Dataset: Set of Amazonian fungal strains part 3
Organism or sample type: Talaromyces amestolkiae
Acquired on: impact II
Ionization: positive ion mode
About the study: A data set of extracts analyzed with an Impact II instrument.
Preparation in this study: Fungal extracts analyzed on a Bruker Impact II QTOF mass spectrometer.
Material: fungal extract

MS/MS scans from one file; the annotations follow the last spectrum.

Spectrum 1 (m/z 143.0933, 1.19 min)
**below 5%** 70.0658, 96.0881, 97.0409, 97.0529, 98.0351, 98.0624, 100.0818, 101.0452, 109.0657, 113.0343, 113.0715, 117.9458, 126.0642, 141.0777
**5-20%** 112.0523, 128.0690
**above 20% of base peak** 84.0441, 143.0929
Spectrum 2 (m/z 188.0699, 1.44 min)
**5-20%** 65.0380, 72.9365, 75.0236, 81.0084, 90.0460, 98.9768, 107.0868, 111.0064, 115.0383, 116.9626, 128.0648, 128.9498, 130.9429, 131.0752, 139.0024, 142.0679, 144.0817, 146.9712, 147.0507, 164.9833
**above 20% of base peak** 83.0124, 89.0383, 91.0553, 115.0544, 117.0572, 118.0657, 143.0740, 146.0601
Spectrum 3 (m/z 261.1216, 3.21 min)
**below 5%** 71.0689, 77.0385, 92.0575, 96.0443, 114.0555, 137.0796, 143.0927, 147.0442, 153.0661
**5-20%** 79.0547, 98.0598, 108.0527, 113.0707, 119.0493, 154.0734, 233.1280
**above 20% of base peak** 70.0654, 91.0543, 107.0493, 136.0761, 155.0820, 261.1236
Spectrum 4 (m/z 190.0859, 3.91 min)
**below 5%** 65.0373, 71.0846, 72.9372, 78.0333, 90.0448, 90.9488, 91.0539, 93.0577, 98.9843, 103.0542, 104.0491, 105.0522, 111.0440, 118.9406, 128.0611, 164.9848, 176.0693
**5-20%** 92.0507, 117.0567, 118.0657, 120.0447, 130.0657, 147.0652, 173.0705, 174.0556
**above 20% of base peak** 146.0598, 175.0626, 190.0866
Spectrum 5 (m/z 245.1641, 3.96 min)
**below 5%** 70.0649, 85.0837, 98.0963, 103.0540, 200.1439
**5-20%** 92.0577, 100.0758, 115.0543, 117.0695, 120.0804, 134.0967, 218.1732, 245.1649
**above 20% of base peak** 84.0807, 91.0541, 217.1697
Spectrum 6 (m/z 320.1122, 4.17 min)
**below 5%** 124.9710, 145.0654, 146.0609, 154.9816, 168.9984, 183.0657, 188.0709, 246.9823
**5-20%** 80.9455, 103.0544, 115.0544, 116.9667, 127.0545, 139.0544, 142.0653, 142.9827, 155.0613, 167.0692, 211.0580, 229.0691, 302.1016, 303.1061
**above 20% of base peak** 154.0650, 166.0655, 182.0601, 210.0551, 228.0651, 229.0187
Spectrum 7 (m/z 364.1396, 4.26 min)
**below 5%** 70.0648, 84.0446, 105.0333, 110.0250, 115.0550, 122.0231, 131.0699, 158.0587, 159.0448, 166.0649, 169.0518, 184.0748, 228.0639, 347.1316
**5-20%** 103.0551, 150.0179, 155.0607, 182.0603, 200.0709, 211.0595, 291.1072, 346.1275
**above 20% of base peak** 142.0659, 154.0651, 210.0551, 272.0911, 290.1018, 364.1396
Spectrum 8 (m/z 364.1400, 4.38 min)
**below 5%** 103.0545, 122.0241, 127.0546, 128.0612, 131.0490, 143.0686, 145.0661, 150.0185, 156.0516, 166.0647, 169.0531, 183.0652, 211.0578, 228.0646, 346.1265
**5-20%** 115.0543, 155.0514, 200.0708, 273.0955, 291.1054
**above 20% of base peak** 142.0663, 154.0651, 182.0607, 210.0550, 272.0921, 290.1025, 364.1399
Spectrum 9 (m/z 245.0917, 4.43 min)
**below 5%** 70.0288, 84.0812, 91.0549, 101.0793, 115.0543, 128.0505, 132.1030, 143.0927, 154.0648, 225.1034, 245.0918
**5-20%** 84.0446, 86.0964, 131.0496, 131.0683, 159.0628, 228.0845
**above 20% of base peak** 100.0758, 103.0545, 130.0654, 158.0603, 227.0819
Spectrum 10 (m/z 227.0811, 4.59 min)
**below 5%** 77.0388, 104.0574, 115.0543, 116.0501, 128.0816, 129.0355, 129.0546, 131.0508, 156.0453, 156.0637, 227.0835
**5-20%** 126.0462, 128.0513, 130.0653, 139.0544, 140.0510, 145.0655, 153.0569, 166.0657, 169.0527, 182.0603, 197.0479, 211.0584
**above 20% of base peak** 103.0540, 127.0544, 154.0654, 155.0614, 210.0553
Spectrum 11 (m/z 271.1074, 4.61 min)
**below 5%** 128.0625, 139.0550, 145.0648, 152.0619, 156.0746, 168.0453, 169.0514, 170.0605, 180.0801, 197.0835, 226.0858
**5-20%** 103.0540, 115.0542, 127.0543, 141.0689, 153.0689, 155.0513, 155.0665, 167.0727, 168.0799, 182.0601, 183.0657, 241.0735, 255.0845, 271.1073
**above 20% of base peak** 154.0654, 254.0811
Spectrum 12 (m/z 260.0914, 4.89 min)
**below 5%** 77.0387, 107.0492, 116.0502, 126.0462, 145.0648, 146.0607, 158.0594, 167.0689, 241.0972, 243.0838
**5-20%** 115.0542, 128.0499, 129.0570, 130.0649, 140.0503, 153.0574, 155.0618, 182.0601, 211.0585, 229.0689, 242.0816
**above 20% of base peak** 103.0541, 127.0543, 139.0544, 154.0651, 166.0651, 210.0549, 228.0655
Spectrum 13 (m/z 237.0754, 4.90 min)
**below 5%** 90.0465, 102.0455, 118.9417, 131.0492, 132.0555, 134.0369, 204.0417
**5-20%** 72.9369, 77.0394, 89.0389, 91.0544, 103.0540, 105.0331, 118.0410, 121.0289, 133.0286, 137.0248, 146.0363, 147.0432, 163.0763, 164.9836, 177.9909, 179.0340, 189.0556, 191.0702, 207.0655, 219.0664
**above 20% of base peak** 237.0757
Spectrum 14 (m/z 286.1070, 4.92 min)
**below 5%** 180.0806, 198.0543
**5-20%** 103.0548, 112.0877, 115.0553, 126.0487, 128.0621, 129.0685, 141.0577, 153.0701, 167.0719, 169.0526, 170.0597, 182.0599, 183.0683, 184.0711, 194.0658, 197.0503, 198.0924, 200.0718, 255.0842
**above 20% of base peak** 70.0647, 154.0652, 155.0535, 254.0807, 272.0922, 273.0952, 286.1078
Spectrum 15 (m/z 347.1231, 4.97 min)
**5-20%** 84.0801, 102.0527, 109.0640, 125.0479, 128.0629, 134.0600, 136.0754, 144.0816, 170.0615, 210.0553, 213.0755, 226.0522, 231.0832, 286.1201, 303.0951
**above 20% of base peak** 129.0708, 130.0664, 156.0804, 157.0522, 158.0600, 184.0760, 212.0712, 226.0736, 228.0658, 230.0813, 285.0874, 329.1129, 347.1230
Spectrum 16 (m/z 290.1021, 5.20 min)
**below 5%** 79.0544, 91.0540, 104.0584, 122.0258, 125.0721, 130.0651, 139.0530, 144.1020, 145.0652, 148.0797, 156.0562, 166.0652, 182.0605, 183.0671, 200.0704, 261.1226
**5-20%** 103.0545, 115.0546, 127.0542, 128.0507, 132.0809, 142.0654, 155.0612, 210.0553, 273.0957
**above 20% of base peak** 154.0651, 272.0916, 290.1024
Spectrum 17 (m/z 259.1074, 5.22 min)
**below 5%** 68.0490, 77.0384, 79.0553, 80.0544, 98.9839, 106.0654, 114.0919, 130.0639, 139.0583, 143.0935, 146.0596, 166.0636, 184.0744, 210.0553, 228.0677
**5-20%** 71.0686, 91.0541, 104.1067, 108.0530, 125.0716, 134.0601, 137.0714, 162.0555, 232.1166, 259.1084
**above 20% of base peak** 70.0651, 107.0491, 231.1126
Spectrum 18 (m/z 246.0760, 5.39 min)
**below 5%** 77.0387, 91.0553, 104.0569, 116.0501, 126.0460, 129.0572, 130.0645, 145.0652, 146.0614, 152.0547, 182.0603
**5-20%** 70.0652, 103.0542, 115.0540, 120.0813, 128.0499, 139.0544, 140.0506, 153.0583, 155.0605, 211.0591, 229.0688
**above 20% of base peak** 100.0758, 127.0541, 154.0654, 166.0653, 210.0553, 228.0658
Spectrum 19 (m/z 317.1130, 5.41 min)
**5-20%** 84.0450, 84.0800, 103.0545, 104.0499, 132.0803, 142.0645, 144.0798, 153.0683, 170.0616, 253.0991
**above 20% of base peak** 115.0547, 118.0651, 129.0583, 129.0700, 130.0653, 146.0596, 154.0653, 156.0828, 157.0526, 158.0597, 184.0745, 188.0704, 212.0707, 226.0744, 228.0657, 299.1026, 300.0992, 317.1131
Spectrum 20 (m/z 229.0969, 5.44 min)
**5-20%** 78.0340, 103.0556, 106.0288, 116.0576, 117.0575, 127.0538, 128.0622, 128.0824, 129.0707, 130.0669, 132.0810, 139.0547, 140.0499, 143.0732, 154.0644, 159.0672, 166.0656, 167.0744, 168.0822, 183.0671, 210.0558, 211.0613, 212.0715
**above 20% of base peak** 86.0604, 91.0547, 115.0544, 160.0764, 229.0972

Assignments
1 (143.0933): Unknown.
2 (188.0699): Composition C11H10NO2+; not identified further.
Annotated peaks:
- 146.0601 C9H8NO+ (loss of C2H2O)
- 144.0817 C10H10N+ (loss of CO2)
- 143.0740 C10H9N+•
- 118.0657 C8H8N+ (loss of C3H2O2)
- 117.0572 C8H7N+•
- 115.0544 C9H7+ (loss of C2H3NO2)
- 89.0383 C7H5+ (loss of C4H5NO2)
- 83.0124 C4H3O2+
- 65.0380 C5H5+
3 (261.1216): [M+H]+, C14H16N2O3, O=C1NC(Cc2ccc(O)cc2)C(=O)N2CCCC12, cyclo(tyrosyl-prolyl) [level 2].
Annotated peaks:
- 261.1236 C14H17N2O3+ precursor
- 233.1280 C13H17N2O2+ (loss of CO)
- 155.0820 C7H11N2O2+
- 154.0734 C7H10N2O2+•
- 153.0661 C7H9N2O2+
- 147.0442 C9H7O2+
- 136.0761 C8H10NO+ tyrosine immonium
- 119.0493 C8H7O+
- 114.0555 C5H8NO2+
- 113.0707 C5H9N2O+
- 107.0493 C7H7O+ hydroxybenzyl
- 98.0598 C5H8NO+
- 91.0543 C7H7+ benzyl/tropylium
- 79.0547 C6H7+
- 70.0654 C4H8N+ pyrrolinium (proline/pyrrolidine immonium)
4 (190.0859): Ion C11H12NO2+, likely [M+H]+ of C11H11NO2; structure open.
Annotated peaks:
- 190.0866 C11H12NO2+ precursor
- 175.0626 C10H9NO2+•
- 174.0556 C10H8NO2+ (loss of CH4)
- 146.0598 C9H8NO+ (loss of C2H4O)
- 130.0657 C9H8N+ (loss of C2H4O2)
- 120.0447 C7H6NO+ (loss of C4H6O)
- 118.0657 C8H8N+ (loss of C3H4O2)
- 117.0567 C8H7N+•
- 104.0491 C7H6N+ (loss of C4H6O2)
- 103.0542 C8H7+ (loss of C3H5NO2)
- 91.0539 C7H7+ (loss of C4H5NO2)
- 78.0333 C5H4N+
5 (245.1641): Ion C15H21N2O+, likely [M+H]+ of C15H20N2O; structure open. Class: Carboxylic acids and derivatives.
Candidates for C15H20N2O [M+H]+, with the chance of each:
- Verruculotoxin, OC1=NC(Cc2ccccc2)CN2CCCCC12: 36%
- other: 64%
Annotated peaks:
- 245.1649 C15H21N2O+ precursor
- 217.1697 C14H21N2+ (loss of CO)
- 134.0967 C9H12N+
- 120.0804 C8H10N+
- 117.0695 C9H9+
- 115.0543 C9H7+
- 103.0540 C8H7+
- 100.0758 C5H10NO+
- 91.0541 C7H7+
- 84.0807 C5H10N+
6 (320.1122): Ion C16H18NO6+, likely [M+H]+ of C16H17NO6; structure open.
Annotated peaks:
- 302.1016 C16H16NO5+ (loss of H2O)
- 228.0651 C13H10NO3+ (loss of C3H8O3)
- 210.0551 C13H8NO2+
- 188.0709 C11H10NO2+
- 182.0601 C12H8NO+
- 166.0655 C12H8N+
- 154.0650 C11H8N+
- 142.0653 C10H8N+
- 139.0544 C11H7+
- 127.0545 C10H7+
- 115.0544 C9H7+
- 103.0544 C8H7+
7 (364.1396): Not annotated.
8 (364.1400): Unassigned.
9 (245.0917): Ion C13H13N2O3+, likely [M+H]+ of C13H12N2O3; structure open.
Annotated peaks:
- 245.0918 C13H13N2O3+ precursor
- 227.0819 C13H11N2O2+ (loss of H2O)
- 158.0603 C10H8NO+ (loss of C3H5NO2)
- 131.0496 C9H7O+
- 130.0654 C9H8N+
- 103.0545 C8H7+
- 91.0549 C7H7+
- 84.0446 C4H6NO+
10 (227.0811): Composition C13H11N2O2+; not identified further.
Annotated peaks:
- 227.0835 C13H11N2O2+ precursor
- 210.0553 C13H8NO2+ (loss of NH3)
- 182.0603 C12H8NO+ (loss of CH3NO)
- 166.0657 C12H8N+ (loss of CH3NO2)
- 155.0614 C10H7N2+ (loss of C3H4O2)
- 154.0654 C11H8N+ (loss of C2H3NO2)
- 145.0655 C10H9O+ (loss of C3H2N2O)
- 139.0544 C11H7+ (loss of C2H4N2O2)
- 130.0653 C9H8N+ (loss of C4H3NO2)
- 127.0544 C10H7+
- 115.0543 C9H7+
- 103.0540 C8H7+
- 77.0388 C6H5+
11 (271.1074): Ion C15H15N2O3+, likely [M+H]+ of C15H14N2O3; structure open.
Annotated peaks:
- 271.1073 C15H15N2O3+ precursor
- 254.0811 C15H12NO3+ (loss of NH3)
- 182.0601 C12H8NO+ (loss of C3H7NO2)
- 180.0801 C13H10N+ (loss of C2H5NO3)
- 154.0654 C11H8N+
- 127.0543 C10H7+
- 115.0542 C9H7+
- 103.0540 C8H7+
12 (260.0914): Ion C14H14NO4+, likely [M+H]+ of C14H13NO4; structure open.
Annotated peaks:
- 242.0816 C14H12NO3+ (loss of H2O)
- 228.0655 C13H10NO3+ (loss of CH4O)
- 210.0549 C13H8NO2+ (loss of CH6O2)
- 182.0601 C12H8NO+ (loss of C2H6O3)
- 166.0651 C12H8N+ (loss of C2H6O4)
- 154.0651 C11H8N+
- 153.0574 C11H7N+•
- 145.0648 C10H9O+
- 140.0503 C10H6N+
- 139.0544 C11H7+
- 130.0649 C9H8N+
- 128.0499 C9H6N+
- 127.0543 C10H7+
- 116.0502 C8H6N+
- 115.0542 C9H7+
- 103.0541 C8H7+
13 (237.0754): Ion C12H13O5+, likely [M+H]+ of C12H12O5; structure open.
Annotated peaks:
- 237.0757 C12H13O5+ precursor
- 207.0655 C11H11O4+ (loss of CH2O)
- 204.0417 C11H8O4+•
- 191.0702 C11H11O3+ (loss of CH2O2)
- 189.0556 C11H9O3+ (loss of CH4O2)
- 179.0340 C9H7O4+ (loss of C3H6O)
- 163.0763 C10H11O2+ (loss of C2H2O3)
- 147.0432 C9H7O2+ (loss of C3H6O3)
- 146.0363 C9H6O2+•
- 134.0369 C8H6O2+•
- 133.0286 C8H5O2+
- 131.0492 C9H7O+
- 121.0289 C7H5O2+
- 118.0410 C8H6O+•
- 105.0331 C7H5O+
- 103.0540 C8H7+
- 102.0455 C8H6+•
- 91.0544 C7H7+
- 90.0465 C7H6+•
- 89.0389 C7H5+
- 77.0394 C6H5+
14 (286.1070): Ion C16H16NO4+, likely [M+H]+ of C16H15NO4; structure open.
Annotated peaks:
- 286.1078 C16H16NO4+ precursor
- 272.0922 C15H14NO4+ (loss of CH2)
- 254.0807 C15H12NO3+ (loss of CH4O)
- 198.0924 C13H12NO+ (loss of C3H4O3)
- 198.0543 C12H8NO2+ (loss of C4H8O2)
- 182.0599 C12H8NO+
- 180.0806 C13H10N+
- 170.0597 C11H8NO+
- 154.0652 C11H8N+
- 153.0701 C12H9+
- 115.0553 C9H7+
- 103.0548 C8H7+
- 70.0647 C4H8N+
15 (347.1231): Ion C17H19N2O6+; neutral C17H18N2O6, RDBE 10; structure open.
Annotated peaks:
- 347.1230 C17H19N2O6+ precursor
- 329.1129 C17H17N2O5+ (loss of H2O)
- 285.0874 C15H13N2O4+ (loss of C2H6O2)
- 230.0813 C13H12NO3+
- 228.0658 C13H10NO3+
- 226.0736 C13H10N2O2+•
- 212.0712 C13H10NO2+
- 210.0553 C13H8NO2+
- 184.0760 C12H10NO+
- 158.0600 C10H8NO+
- 157.0522 C10H7NO+•
- 156.0804 C11H10N+
- 144.0816 C10H10N+
- 136.0754 C8H10NO+
- 134.0600 C8H8NO+
- 129.0708 C10H9+
- 128.0629 C10H8+•
- 125.0479 C6H7NO2+•
- 109.0640 C7H9O+
- 84.0801 C5H10N+
16 (290.1021): Tentative composition C15H16NO5+.
Annotated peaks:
- 290.1024 C15H16NO5+ precursor
- 272.0916 C15H14NO4+ (loss of H2O)
- 210.0553 C13H8NO2+ (loss of C2H8O3)
- 200.0704 C12H10NO2+ (loss of C3H6O3)
- 182.0605 C12H8NO+
- 154.0651 C11H8N+
- 145.0652 C10H9O+
- 142.0654 C10H8N+
- 132.0809 C9H10N+
- 130.0651 C9H8N+
- 127.0542 C10H7+
- 115.0546 C9H7+
- 103.0545 C8H7+
- 91.0540 C7H7+
- 79.0544 C6H7+
17 (259.1074): Ion C14H15N2O3+, likely [M+H]+ of C14H14N2O3; structure open. Class: Carboxylic acids and derivatives.
Candidates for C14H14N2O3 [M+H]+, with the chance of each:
- O=C1NC(=Cc2ccc(O)cc2)C(=O)N2CCCC12 (in silico): 19%
- other: 81%
Annotated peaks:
- 259.1084 C14H15N2O3+ precursor
- 231.1126 C13H15N2O2+ (loss of CO)
- 162.0555 C9H8NO2+ (loss of C5H7NO)
- 146.0596 C9H8NO+
- 137.0714 C7H9N2O+
- 134.0601 C8H8NO+
- 125.0716 C6H9N2O+
- 107.0491 C7H7O+
- 91.0541 C7H7+
- 77.0384 C6H5+
- 70.0651 C4H8N+
18 (246.0760): Ion C13H12NO4+, likely [M+H]+ of C13H11NO4; structure open.
Annotated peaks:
- 228.0658 C13H10NO3+ (loss of H2O)
- 210.0553 C13H8NO2+ (loss of 2 H2O)
- 182.0603 C12H8NO+ (loss of CH2O2 + H2O)
- 166.0653 C12H8N+ (loss of CH4O4)
- 154.0654 C11H8N+ (loss of C2H4O4)
- 153.0583 C11H7N+•
- 139.0544 C11H7+
- 130.0645 C9H8N+
- 128.0499 C9H6N+
- 127.0541 C10H7+
- 116.0501 C8H6N+
- 115.0540 C9H7+
- 103.0542 C8H7+
19 (317.1130): Best formula C16H16N2O5 as [M+H]+; not identified further.
Annotated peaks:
- 317.1131 C16H17N2O5+ precursor
- 299.1026 C16H15N2O4+ (loss of H2O)
- 228.0657 C13H10NO3+ (loss of C3H7NO2)
- 226.0744 C13H10N2O2+•
- 212.0707 C13H10NO2+
- 188.0704 C11H10NO2+
- 158.0597 C10H8NO+
- 157.0526 C10H7NO+•
- 154.0653 C11H8N+
- 146.0596 C9H8NO+
- 142.0645 C10H8N+
- 132.0803 C9H10N+
- 130.0653 C9H8N+
- 129.0700 C10H9+
- 129.0583 C9H7N+•
- 118.0651 C8H8N+
- 115.0547 C9H7+
- 104.0499 C7H6N+
- 103.0545 C8H7+
- 84.0800 C5H10N+
- 84.0450 C4H6NO+
20 (229.0969): Composition C13H13N2O2+; not identified further.
Annotated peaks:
- 229.0972 C13H13N2O2+ precursor
- 212.0715 C13H10NO2+ (loss of NH3)
- 166.0656 C12H8N+ (loss of CH5NO2)
- 160.0764 C10H10NO+ (loss of C3H3NO)
- 154.0644 C11H8N+ (loss of C2H5NO2)
- 140.0499 C10H6N+ (loss of C3H7NO2)
- 139.0547 C11H7+ (loss of C2H6N2O2)
- 132.0810 C9H10N+ (loss of C4H3NO2)
- 129.0707 C10H9+
- 128.0622 C10H8+•
- 127.0538 C10H7+
- 115.0544 C9H7+
- 106.0288 C6H4NO+
- 91.0547 C7H7+
- 86.0604 C4H8NO+
- 78.0340 C5H4N+
